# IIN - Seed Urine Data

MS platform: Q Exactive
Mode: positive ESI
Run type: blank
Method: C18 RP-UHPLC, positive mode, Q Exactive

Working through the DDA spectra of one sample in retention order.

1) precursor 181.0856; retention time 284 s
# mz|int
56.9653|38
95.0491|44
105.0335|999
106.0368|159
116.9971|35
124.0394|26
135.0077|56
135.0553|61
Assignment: Likely formula C10H12O3 ([M+H]+, ion C10H13O3+). (p = 0.94).
Candidates for C10H12O3 [M+H]+, with the chance of each: 2-hydroxypropyl benzoate, CC(O)COC(=O)c1ccccc1 (0.15); none of these (0.85)
Peaks: 95.0491 C6H7O+ loss of C4H6O2; 105.0335 C7H5O+ loss of C3H8O2

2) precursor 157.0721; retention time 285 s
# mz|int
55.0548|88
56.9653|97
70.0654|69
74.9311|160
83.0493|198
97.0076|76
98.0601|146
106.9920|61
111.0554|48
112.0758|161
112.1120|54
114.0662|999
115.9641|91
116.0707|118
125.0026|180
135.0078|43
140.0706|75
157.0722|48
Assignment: Likely formula C5H8N4O2 ([M+H]+, ion C5H9N4O2+). (p = 0.96).
Peaks: 70.0654 C4H8N+ loss of CHN3O2; 114.0662 C4H8N3O+ loss of HNCO; 157.0722 C5H9N4O2+ (precursor)

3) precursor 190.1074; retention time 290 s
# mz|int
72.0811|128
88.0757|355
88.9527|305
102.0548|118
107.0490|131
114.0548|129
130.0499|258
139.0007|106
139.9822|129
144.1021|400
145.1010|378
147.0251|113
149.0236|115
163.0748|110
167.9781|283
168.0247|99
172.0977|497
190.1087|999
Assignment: The ion is C8H16NO4+. (p = 0.99).
Peaks: 72.0811 C4H10N+; 88.0757 C4H10NO+; 102.0548 C4H8NO2+ loss of C4H8O2; 107.0490 C7H7O+ loss of CH9NO3; 114.0548 C5H8NO2+ loss of C3H8O2; 130.0499 C5H8NO3+ loss of C3H8O; 144.1021 C7H14NO2+ loss of CH2O2; 172.0977 C8H14NO3+ loss of H2O; 190.1087 C8H16NO4+ (precursor)

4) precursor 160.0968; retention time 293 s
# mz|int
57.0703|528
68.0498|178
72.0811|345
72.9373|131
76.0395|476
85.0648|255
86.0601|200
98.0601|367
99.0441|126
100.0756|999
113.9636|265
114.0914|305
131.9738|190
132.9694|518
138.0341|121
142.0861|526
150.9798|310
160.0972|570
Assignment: Likely formula C7H13NO3 ([M+H]+, ion C7H14NO3+). (p = 0.98).
Candidates for C7H13NO3 [M+H]+, with the chance of each: Gly-C5:0, CCCCC(=O)NCC(=O)O (0.07); Isovalerylglycine, CC(C)CC(=O)NCC(=O)O (0.04); 2-methylbutyrylglycine, CCC(C)C(=O)NCC(=O)O (0.03); none of these (0.86)
Peaks: 57.0703 C4H9+; 68.0498 C4H6N+ loss of C3H8O3; 72.0811 C4H10N+ loss of C3H4O3; 76.0395 C2H6NO2+ loss of C5H8O; 85.0648 C5H9O+ loss of C2H5NO2; 86.0601 C4H8NO+ loss of C3H6O2; 98.0601 C5H8NO+ loss of C2H6O2; 99.0441 C5H7O2+ loss of C2H7NO; 100.0756 C5H10NO+ loss of C2H4O2; 114.0914 C6H12NO+ loss of CH2O2; 142.0861 C7H12NO2+ loss of H2O; 160.0972 C7H14NO3+ (precursor)

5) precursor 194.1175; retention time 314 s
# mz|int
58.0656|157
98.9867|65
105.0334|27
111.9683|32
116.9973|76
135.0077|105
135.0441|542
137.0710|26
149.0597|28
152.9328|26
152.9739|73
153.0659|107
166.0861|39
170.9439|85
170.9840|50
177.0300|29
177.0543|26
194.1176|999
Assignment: The ion is C11H16NO2+. (p = 0.96).
Peaks: 58.0656 C3H8N+; 105.0334 C7H5O+ loss of C4H11NO; 135.0441 C8H7O2+ loss of C3H9N; 149.0597 C9H9O2+ loss of C2H7N; 166.0861 C9H12NO2+ loss of C2H4; 194.1176 C11H16NO2+ (precursor)
